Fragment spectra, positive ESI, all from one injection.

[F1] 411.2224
411.224:100 "C17H32N4NaO6+ precursor"; 120.081:66 "C8H10N+"; 310.174:32 "C13H25N3NaO4+"; 312.153:28 "C12H23N3NaO5+ loss of C5H9NO"; 86.097:24 "C5H12N+"; 70.066:23 "C4H8N+"; 110.072:14 "C5H8N3+"; 84.081:13 "C5H10N+"; 264.171:11 "C14H22N3O2+"; 129.103:10 "C6H13N2O+"; 72.081:10 "C4H10N+"; 211.106:10 "C8H16N2NaO3+"; 136.076:8 "C8H10NO+"; 170.094:6; 377.687:6; 84.045:5 "C4H6NO+"; 102.055:5 "C4H8NO2+"; 118.014:5 "C3H4NO4+"
Annotation: Likely formula C17H32N4O6 ([M+Na]+, ion C17H32N4NaO6+). Confidence 0.95. Observed at 70 s.

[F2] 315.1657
86.097:100 "C5H12N+"; 70.066:29 "C4H8N+"; 72.081:20 "C4H10N+"; 84.081:16 "C5H10N+"; 84.045:8 "C4H6NO+"; 180.113:7 "C9H14N3O+"; 129.102:7 "C6H13N2O+"; 199.181:6 "C11H23N2O+"; 102.091:6 "C5H12NO+"; 201.124:5 "C9H17N2O3+"; 226.119:5 "C10H16N3O3+ loss of C3H7NO2"; 60.045:5 "C2H6NO+"; 87.055:4; 110.072:4; 188.070:4; 184.072:4; 288.192:4; 283.762:3
Annotation: Composition C13H23N4O5+; not identified further. Confidence 0.91. Observed at 121 s.

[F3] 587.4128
86.097:100 "C5H12N+"; 187.144:61 "C9H19N2O2+"; 215.139:49 "C10H19N2O3+"; 129.102:46 "C6H13N2O+"; 70.066:45 "C4H8N+"; 147.113:28 "C6H15N2O2+"; 72.081:26 "C4H10N+"; 84.081:25 "C5H10N+"; 130.086:18 "C6H12NO2+"; 110.071:17 "C5H8N3+"; 101.071:16 "C4H9N2O+"; 260.197:15 "C12H26N3O3+"; 84.045:14 "C4H6NO+"; 328.224:13 "C16H30N3O4+"; 199.181:13 "C11H23N2O+"; 587.417:11 "C28H55N6O7+ precursor"; 173.129:11 "C8H17N2O2+"; 201.124:8 "C9H17N2O3+"
Annotation: Likely formula C28H54N6O7 ([M+H]+, ion C28H55N6O7+). Confidence 0.95. Observed at 141 s.

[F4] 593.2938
86.097:100 "C5H12N+"; 101.071:96 "C4H9N2O+"; 120.081:58 "C8H10N+"; 84.045:48 "C4H6NO+"; 166.087:44 "C9H12NO2+"; 110.071:34 "C5H8N3+"; 70.066:33 "C4H8N+"; 244.093:31 "C9H14N3O5+"; 157.134:23 "C8H17N2O+"; 185.129:23 "C9H17N2O2+"; 200.103:22 "C8H14N3O3+"; 391.162:21 "C18H23N4O6+"; 183.077:14 "C8H11N2O3+"; 226.082:13 "C9H12N3O4+"; 227.067:13; 89.071:12 "C3H9N2O+"; 72.081:12 "C4H10N+"; 313.188:11
Annotation: Likely formula C27H40N6O9 ([M+H]+, ion C27H41N6O9+). Confidence 0.98. Observed at 146 s.
Ranked candidates for C27H40N6O9 [M+H]+: CC(C)CC(N)C(=O)NC(C)C(=O)NC(CCC(N)=O)C(=O)NC(CC(=O)O)C(=O)NC(Cc1ccccc1)C(=O)O (in silico) 15%; not listed 85%

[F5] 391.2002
127.087:100 "C6H11N2O+"; 175.090:49 "C7H15N2OS+"; 86.097:37 "C5H12N+"; 143.118:26 "C7H15N2O+"; 104.053:25 "C4H10NS+"; 189.123:24 "C8H17N2O3+"; 70.066:18 "C4H8N+"; 203.085:18; 72.081:15 "C4H10N+"; 132.102:11 "C6H14NO2+"; 110.071:10 "C5H8N3+"; 120.081:9 "C8H10N+"; 56.050:8 "C3H6N+"; 84.081:7 "C5H10N+"; 82.065:6 "C5H8N+"; 129.102:6 "C6H13N2O+"; 260.107:6 "C10H18N3O3S+"; 136.075:5 "C8H10NO+"
Annotation: Likely formula C16H30N4O5S ([M+H]+, ion C16H31N4O5S+). Confidence 0.91. Observed at 147 s.

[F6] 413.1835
300.099:100 "C10H19N3NaO4S+"; 70.066:85 "C4H8N+"; 413.184:79 "C16H30N4NaO5S+ precursor"; 86.097:58 "C5H12N+"; 72.081:19 "C4H10N+"; 84.081:17 "C5H10N+"; 110.071:15 "C5H8N3+"; 187.108:14 "C8H15N2O3+"; 129.102:11 "C6H13N2O+"; 182.025:9; 84.045:8 "C4H6NO+"; 328.195:7; 116.071:7 "C5H10NO2+"; 120.081:6 "C8H10N+"; 301.102:6; 183.150:6 "C10H19N2O+"; 102.055:6 "C4H8NO2+"; 225.067:5
Annotation: Likely formula C16H30N4O5S ([M+Na]+, ion C16H30N4NaO5S+). This ion alone may not settle the call. Confidence 0.91. Observed at 148 s.

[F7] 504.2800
70.066:100 "C4H8N+"; 86.097:58 "C5H12N+"; 120.081:42 "C8H10N+"; 147.077:30 "C5H11N2O3+"; 217.134:24 "C13H17N2O+"; 183.150:21 "C10H19N2O+"; 72.081:19 "C4H10N+"; 211.145:17 "C11H19N2O2+"; 294.145:17 "C14H20N3O4+"; 129.102:14 "C6H13N2O+"; 245.129:13 "C14H17N2O2+"; 391.198:13 "C19H27N4O5+"; 504.281:13 "C25H38N5O6+ precursor"; 110.071:11 "C5H8N3+"; 84.081:11 "C5H10N+"; 130.050:10 "C5H8NO3+"; 136.076:9 "C8H10NO+"; 84.045:8 "C4H6NO+"
Annotation: Likely formula C25H37N5O6 ([M+H]+, ion C25H38N5O6+). Confidence 0.99. Observed at 170 s.
Ranked candidates for C25H37N5O6 [M+H]+: CC(C)CC(N)C(=O)N1CCCC1C(=O)NC(Cc1ccccc1)C(=O)NC(CCC(N)=O)C(=O)O (in silico) 17%; CCC(C)C(N)C(=O)N1CCCC1C(=O)NC(Cc1ccccc1)C(=O)NC(CCC(N)=O)C(=O)O (in silico) 4%; not listed 79%

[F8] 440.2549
206.118:100 "C12H16NO2+"; 147.044:93 "C9H7O2+"; 72.081:48 "C4H10N+"; 294.218:46 "C16H28N3O2+"; 440.255:46 "C25H34N3O4+ precursor"; 70.065:31 "C4H8N+"; 86.097:30 "C5H12N+"; 277.191:20 "C16H25N2O2+"; 120.081:14 "C8H10N+"; 129.102:13 "C6H13N2O+"; 223.144:12 "C12H19N2O2+"; 84.081:10 "C5H10N+"; 107.049:8 "C7H7O+"; 204.102:8 "C12H14NO2+"; 110.072:8 "C5H8N3+"; 205.134:7 "C12H17N2O+"; 218.118:6 "C13H16NO2+"; 207.122:5
Annotation: Likely formula C25H33N3O4 ([M+H]+, ion C25H34N3O4+). Confidence 0.92. Observed at 170 s.
Ranked candidates for C25H33N3O4 [M+H]+: O=C(C=Cc1ccc(O)cc1)NCCCCNCCCNC(=O)CCc1ccc(O)cc1 (in silico) 6%; NCCCCN(CCCNC(=O)CCc1ccc(O)cc1)C(=O)C=Cc1ccc(O)cc1 (in silico) 4%; not listed 90%

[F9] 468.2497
177.055:100 "C10H9O3+"; 204.102:61 "C12H14NO2+"; 147.044:55 "C9H7O2+"; 234.113:52 "C13H16NO3+"; 468.249:44 "C26H34N3O5+ precursor"; 292.202:41 "C16H26N3O2+"; 72.081:36 "C4H10N+"; 322.213:35 "C17H28N3O3+"; 145.029:27 "C9H5O2+"; 86.097:23 "C5H12N+"; 70.066:18 "C4H8N+"; 275.176:12 "C16H23N2O2+"; 305.186:11 "C17H25N2O3+"; 120.081:10 "C8H10N+"; 221.129:10 "C12H17N2O2+"; 233.129:6 "C13H17N2O2+"; 84.081:5 "C5H10N+"; 251.139:5 "C13H19N2O3+"
Annotation: Composition C26H34N3O5+; not identified further. Likely class: Cinnamic acids and derivatives. Confidence 1.00. Observed at 181 s.

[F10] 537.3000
86.097:100 "C5H12N+"; 136.076:64 "C8H10NO+"; 70.066:31 "C4H8N+"; 72.081:16 "C4H10N+"; 293.113:16 "C14H17N2O5+"; 120.081:14 "C8H10N+"; 265.119:14 "C13H17N2O4+"; 249.160:12 "C14H21N2O2+"; 243.134:12 "C11H19N2O4+"; 537.304:11 "C28H45N2O6S+ precursor"; 215.140:10 "C10H19N2O3+"; 102.055:10 "C4H8NO2+"; 110.071:10; 84.045:9 "C4H6NO+"; 197.129:9 "C10H17N2O2+"; 129.103:8 "C6H13N2O+"; 245.186:8 "C12H25N2O3+"; 87.100:7
Annotation: Composition C28H45N2O6S+; not identified further. This ion alone may not settle the call. Confidence 0.94. Observed at 186 s.

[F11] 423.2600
86.097:100 "C5H12N+"; 423.259:89 "C19H36N4NaO5+ precursor"; 120.081:78 "C8H10N+"; 310.174:71 "C13H25N3NaO4+"; 72.081:69 "C4H10N+"; 70.066:48 "C4H8N+"; 129.103:43 "C6H13N2O+"; 211.106:43 "C8H16N2NaO3+"; 110.071:24 "C5H8N3+"; 84.045:18 "C4H6NO+"; 84.081:17 "C5H10N+"; 233.166:12 "C14H21N2O+"; 324.189:10 "C14H27N3NaO4+ loss of C5H9NO"; 116.071:9 "C5H10NO2+"; 201.123:5 "C9H17N2O3+"; 102.055:5 "C4H8NO2+"; 264.170:5 "C12H23N3NaO2+"; 171.149:5 "C9H19N2O+"
Annotation: Likely formula C19H36N4O5 ([M+Na]+, ion C19H36N4NaO5+). Likely class: Polypeptides. Confidence 0.94. Observed at 190 s.

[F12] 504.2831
159.092:100 "C10H11N2+"; 86.097:55 "C5H12N+"; 301.155:36 "C17H21N2O3+"; 70.066:30 "C4H8N+"; 159.112:21 "C7H15N2O2+"; 72.081:19 "C4H10N+"; 318.183:19 "C17H24N3O3+"; 120.081:18 "C8H10N+"; 144.081:15 "C10H10N+"; 132.081:11 "C9H10N+"; 129.102:8 "C6H13N2O+"; 170.060:8 "C11H8NO+"; 187.108:8 "C8H15N2O3+"; 84.081:7 "C5H10N+"; 130.065:7 "C9H8N+"; 187.087:6 "C11H11N2O+"; 160.096:6; 201.124:6 "C9H17N2O3+"
Annotation: Likely formula C25H37N5O6 ([M+H]+, ion C25H38N5O6+). Confidence 0.97. Observed at 201 s.
Ranked candidates for C25H37N5O6 [M+H]+: CCC(C)C(NC(=O)C(Cc1c[nH]c2ccccc12)NC(=O)C(NC(=O)C(N)CO)C(C)C)C(=O)O (in silico) 8%; CC(C)CC(NC(=O)C(Cc1c[nH]c2ccccc12)NC(=O)C(NC(=O)C(N)CO)C(C)C)C(=O)O (in silico) 4%; not listed 88%

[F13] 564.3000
86.097:100 "C5H12N+"; 120.081:68 "C8H10N+"; 70.066:61 "C4H8N+"; 72.081:47 "C4H10N+"; 110.071:24 "C5H8N3+"; 136.076:22 "C8H10NO+"; 143.118:19 "C7H15N2O+"; 201.124:17 "C9H17N2O3+"; 171.113:17 "C8H15N2O2+"; 229.118:15; 277.119:13 "C14H17N2O4+"; 84.045:12 "C4H6NO+"; 159.092:12 "C10H11N2+"; 277.154:10 "C15H21N2O3+"; 129.103:9 "C6H13N2O+"; 249.124:5 "C13H17N2O3+"; 249.160:5 "C14H21N2O2+"; 465.308:5 "C24H41N4O5+ loss of C3HNO3"
Annotation: Likely formula C27H41N5O8 ([M+H]+, ion C27H42N5O8+). Confidence 0.95. Observed at 203 s.

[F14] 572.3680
86.097:100 "C5H12N+"; 70.066:26 "C4H8N+"; 130.050:20 "C5H8NO3+"; 147.077:19 "C5H11N2O3+"; 72.081:17 "C4H10N+"; 84.045:15 "C4H6NO+"; 201.123:12 "C9H17N2O3+"; 102.055:10 "C4H8NO2+"; 185.165:10 "C10H21N2O+"; 199.181:9 "C11H23N2O+"; 229.119:8 "C10H17N2O4+"; 101.071:7 "C4H9N2O+"; 136.076:7 "C8H10NO+"; 129.103:7 "C6H13N2O+"; 143.119:7 "C7H15N2O+"; 110.072:6 "C5H8N3+"; 187.145:6 "C9H19N2O2+"; 247.113:6 "C18H15O+"
Annotation: Likely formula C27H49N5O8 ([M+H]+, ion C27H50N5O8+). Confidence 0.96. Observed at 207 s.

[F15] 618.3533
86.097:100 "C5H12N+"; 70.066:61 "C4H8N+"; 72.081:24 "C4H10N+"; 159.092:23 "C10H11N2+"; 120.081:22 "C8H10N+"; 183.150:15 "C10H19N2O+"; 169.134:15 "C9H17N2O+"; 217.137:13; 199.180:13 "C11H23N2O+"; 243.135:12 "C11H19N2O4+"; 245.132:11; 110.072:7 "C5H8N3+"; 84.045:7 "C4H6NO+"; 261.091:6 "C18H13O2+"; 102.055:5 "C4H8NO2+"; 136.076:5 "C8H10NO+"; 84.081:5 "C5H10N+"; 116.071:5 "C5H10NO2+"
Annotation: Likely formula C31H47N5O8 ([M+H]+, ion C31H48N5O8+). Confidence 0.91. Observed at 212 s.
Ranked candidates for C31H47N5O8 [M+H]+: CCC(C)C(NC(=O)C(N)CCC(=O)O)C(=O)NC(CC(C)C)C(=O)N1CCCC1C(=O)NC(Cc1ccccc1)C(=O)O (in silico) 8%; CCC(C)C(NC(=O)C(N)CCC(=O)O)C(=O)NC(C(=O)N1CCCC1C(=O)NC(Cc1ccccc1)C(=O)O)C(C)CC (in silico) 6%; not listed 86%

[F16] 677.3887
120.081:100 "C8H10N+"; 86.097:90 "C5H12N+"; 270.182:54 "C13H24N3O3+"; 185.165:51 "C10H21N2O+"; 70.066:42 "C4H8N+"; 213.160:34 "C11H21N2O2+"; 295.129:29 "C14H19N2O5+"; 72.081:28 "C4H10N+"; 355.271:17 "C18H35N4O3+"; 155.082:16 "C7H11N2O2+"; 143.118:12 "C7H15N2O+"; 148.060:9 "C5H10NO4+"; 451.201:8; 318.181:7 "C17H24N3O3+"; 233.166:7 "C14H21N2O+"; 297.127:6 "C22H17O+"; 383.266:5; 171.113:5 "C8H15N2O2+"
Annotation: Likely formula C33H52N6O9 ([M+H]+, ion C33H53N6O9+). Confidence 0.93. Observed at 212 s.

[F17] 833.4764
120.081:100 "C8H10N+"; 86.097:82 "C5H12N+"; 219.150:81 "C13H19N2O+"; 72.081:74 "C4H10N+"; 247.144:69 "C14H19N2O2+"; 186.124:36 "C8H16N3O2+"; 233.165:24 "C14H21N2O+"; 169.097:23 "C8H13N2O2+"; 243.134:23 "C11H19N2O4+"; 214.119:23 "C9H16N3O3+"; 244.093:20 "C9H14N3O5+"; 226.083:17 "C9H12N3O4+"; 215.140:15 "C10H19N2O3+"; 357.177:14; 343.162:13; 70.066:12 "C4H8N+"; 360.229:11 "C20H30N3O3+"; 261.160:11 "C15H21N2O2+"
Annotation: Likely formula C40H64N8O11 ([M+H]+, ion C40H65N8O11+). Likely class: Carboxylic acids and derivatives. Confidence 0.90. Observed at 221 s.

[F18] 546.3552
156.077:100 "C6H10N3O2+"; 110.071:64 "C5H8N3+"; 546.354:32 "C30H48N3O6+ precursor"; 86.097:23 "C5H12N+"; 70.065:11 "C4H8N+"; 528.345:10 "C30H46N3O5+ loss of H2O"; 510.332:9 "C30H44N3O4+ loss of 2 H2O"; 492.321:8; 120.081:7 "C8H10N+"; 337.252:4; 72.081:3 "C4H10N+"; 227.143:3; 84.081:3; 129.102:2; 162.056:2; 543.056:2; 494.126:2
Annotation: C30H47N3O6, seen as [M+H]+. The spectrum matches His-CA, CC(CCC(=O)NC(Cc1c[nH]cn1)C(=O)O)C1CCC2C3C(O)CC4CC(O)CCC4(C)C3CC(O)C12C (MSI level 2). Alternative with the same formula: His-bMCA (CC(CCC(=O)NC(Cc1c[nH]cn1)C(=O)O)C1CCC2C3C(O)C(O)C4CC(O)CCC4(C)C3CCC12C). Observed at 237 s.

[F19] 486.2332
177.091:100 "C11H13O2+"; 275.164:79 "C17H23O3+"; 257.154:35 "C17H21O2+"; 137.060:20 "C8H9O2+"; 141.018:20 "C6H5O4+"; 148.004:14; 163.075:13 "C10H11O2+"; 189.091:13 "C12H13O2+"; 247.170:13 "C16H23O2+"; 161.060:10 "C10H9O2+"; 293.175:8 "C17H25O4+"; 149.060:7 "C9H9O2+"; 131.071:6 "C6H11O3+"; 59.050:6 "C3H7O+"; 276.168:6; 191.107:6 "C12H15O2+"; 201.091:6 "C13H13O2+"; 277.072:5
Annotation: Likely formula C23H32O10 ([M+NH4]+, ion C23H36NO10+). Confidence 0.98. Observed at 242 s.

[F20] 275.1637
177.091:100 "C11H13O2+ loss of C6H10O"; 137.060:42 "C8H9O2+"; 163.076:26 "C10H11O2+"; 191.107:14 "C12H15O2+ loss of C5H8O"; 257.154:13 "C17H21O2+ loss of H2O"; 275.166:12 "C17H23O3+ precursor"; 149.096:10 "C10H13O+"; 189.091:10 "C12H13O2+ loss of C5H10O"; 119.086:9 "C9H11+"; 126.022:9; 133.101:5 "C10H13+"; 95.086:5 "C7H11+"; 105.070:5 "C8H9+"; 109.102:4; 175.076:4; 79.055:4; 178.094:3; 93.070:3
Annotation: Composition C17H23O3+; not identified further. Confidence 1.00. Observed at 243 s.

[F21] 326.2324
86.097:100 "C5H12N+"; 132.102:64 "C6H14NO2+"; 135.117:14 "C10H15+"; 177.128:13 "C12H17O+"; 133.101:13 "C10H13+"; 149.133:11 "C11H17+"; 326.230:11 "C18H32NO4+ precursor"; 93.070:10 "C7H9+"; 262.217:9 "C17H28NO+ loss of CH2O2 + H2O"; 128.107:9 "C7H14NO+"; 107.086:8 "C8H11+"; 159.117:7 "C12H15+"; 280.227:7 "C17H30NO2+ loss of CH2O2"; 308.221:7 "C18H30NO3+ loss of H2O"; 151.112:6 "C10H15O+"; 81.070:6 "C6H9+"; 79.055:5 "C6H7+"; 95.086:3
Annotation: Composition C18H32NO4+; not identified further. Confidence 1.00. Observed at 249 s.
Ranked candidates for C18H31NO4 [M+H]+: N-<9,10-dihydrojasmonoyl>-(S)-isoleucine, CCCCCC1C(=O)CCC1CC(=O)NC(C(=O)O)C(C)CC 21%; not listed 79%

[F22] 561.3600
462.268:100 "C26H40NO4S+ loss of C2H13NO3"; 337.253:48 "C16H37N2O3S+"; 126.022:39 "C2H8NO3S+"; 319.243:28 "C16H35N2O2S+"; 209.133:20; 227.144:18 "C16H19O+"; 86.097:17 "C5H12N+"; 480.279:15 "C26H42NO5S+ loss of C2H11NO2"; 208.064:12 "C7H14NO4S+"; 199.149:11 "C15H19+"; 227.180:11 "C17H23+"; 213.164:7 "C16H21+"; 463.274:6; 70.065:6 "C4H8N+"; 159.117:5 "C12H15+"; 185.133:4 "C14H17+"; 120.081:4; 241.195:3
Annotation: Likely formula C28H49NO7S ([M+NH4]+, ion C28H53N2O7S+). Likely class: Steroids and steroid derivatives. Confidence 0.98. Observed at 250 s.

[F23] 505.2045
329.173:100 "C18H26NaO4+"; 505.206:44 "C24H34NaO10+ precursor"; 148.004:16; 337.253:9; 330.175:9; 70.066:7; 86.097:6; 199.021:6 "C6H8NaO6+"; 229.158:5 "C14H22NaO+"; 486.267:3; 133.061:3; 469.305:2
Annotation: Likely formula C24H34O10 ([M+Na]+, ion C24H34NaO10+). Confidence 0.93. Observed at 253 s.

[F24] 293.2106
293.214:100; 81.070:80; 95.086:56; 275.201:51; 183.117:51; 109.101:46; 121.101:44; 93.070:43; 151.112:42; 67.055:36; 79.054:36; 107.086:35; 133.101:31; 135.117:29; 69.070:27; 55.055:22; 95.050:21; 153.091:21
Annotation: Unassigned. Observed at 253 s.

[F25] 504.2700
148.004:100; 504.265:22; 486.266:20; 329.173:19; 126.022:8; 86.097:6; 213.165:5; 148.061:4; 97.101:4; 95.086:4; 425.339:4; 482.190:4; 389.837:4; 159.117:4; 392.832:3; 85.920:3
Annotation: No confident match or formula. Observed at 265 s.

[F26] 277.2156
93.070:100 "C7H9+"; 121.101:90 "C9H13+"; 135.117:90 "C10H15+"; 107.086:73 "C8H11+"; 81.070:67 "C6H9+"; 95.086:50 "C7H11+"; 67.055:50 "C5H7+"; 105.070:48 "C8H9+"; 79.055:45 "C6H7+"; 149.133:45 "C11H17+"; 133.102:36 "C10H13+"; 109.101:36 "C8H13+"; 69.070:32 "C5H9+"; 161.132:16 "C12H17+"; 163.148:15 "C12H19+"; 145.102:14 "C11H13+"; 147.117:13 "C11H15+"; 91.054:12 "C7H7+"
Annotation: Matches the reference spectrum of FA 18:3;O: C18H30O3, ion [M+H-H2O]+. Observed at 276 s.

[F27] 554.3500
182.082:100 "C9H12NO3+"; 136.076:69 "C8H10NO+"; 337.253:64 "C24H33O+"; 165.056:58 "C9H9O3+"; 85.029:47 "C4H5O2+"; 518.326:35 "C33H44NO4+ loss of 2 H2O"; 319.244:28 "C24H31+"; 209.133:25 "C16H17+"; 518.203:25; 227.144:12 "C16H19O+"; 81.070:11 "C6H9+"; 519.205:9; 91.055:8 "C7H7+"; 60.081:8 "C3H10N+"; 338.256:8; 536.223:8; 133.102:8 "C10H13+"; 119.049:7 "C8H7O+"
Annotation: Composition C33H48NO6+; not identified further. Confidence 1.00. Observed at 282 s.

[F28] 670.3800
494.349:100 "C28H48NO6+"; 85.029:96 "C4H5O2+"; 123.044:74 "C7H7O2+"; 333.242:41 "C21H33O3+"; 60.081:14 "C3H10N+"; 495.355:10 "C25H51O9+"; 86.097:9 "C5H12N+"; 670.378:8 "C34H56NO12+ precursor"; 474.040:7; 113.024:6 "C5H5O3+"; 144.102:6 "C7H14NO2+"; 445.839:6; 391.770:6; 271.959:5; 185.116:5; 95.086:5 "C7H11+"; 79.097:5
Annotation: Likely formula C34H55NO12 ([M+H]+, ion C34H56NO12+). Likely class: Fatty Acyls. Confidence 0.92. Observed at 282 s.
Ranked candidates for C34H55NO12 [M+H]+: C[N+](C)(C)CC(CC(=O)[O-])OC(=O)CCCCCCCCCCCCCCc1cc(O)cc(OC2OC(C(=O)O)C(O)C(O)C2O)c1 (in silico) 22%; not listed 78%

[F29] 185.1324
185.133:100 "C14H17+ precursor"; 157.101:38 "C12H13+ loss of C2H4"; 170.109:21 "C13H14+•"; 143.086:19 "C11H11+ loss of C3H6"; 156.094:7 "C12H12+•"; 142.078:7 "C11H10+•"; 129.070:5 "C10H9+ loss of C4H8"; 169.101:4 "C13H13+ loss of CH4"; 155.086:3 "C12H11+ loss of C2H6"; 105.070:2 "C8H9+ loss of C6H8"; 128.062:2; 141.070:2 "C11H9+ loss of C3H8"; 158.105:2; 171.115:1; 79.054:1; 55.055:1; 119.086:1; 93.070:1
Annotation: Composition C14H17+; not identified further. Confidence 1.00. Observed at 291 s.

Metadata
Sample origin: Mus musculus
Acquired on: Q Exactive
Method: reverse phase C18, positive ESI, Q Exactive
Material: ileum
Extract: methanol-water (1:1)
Study: ABX 3D Mouse Plates 1-16
MassIVE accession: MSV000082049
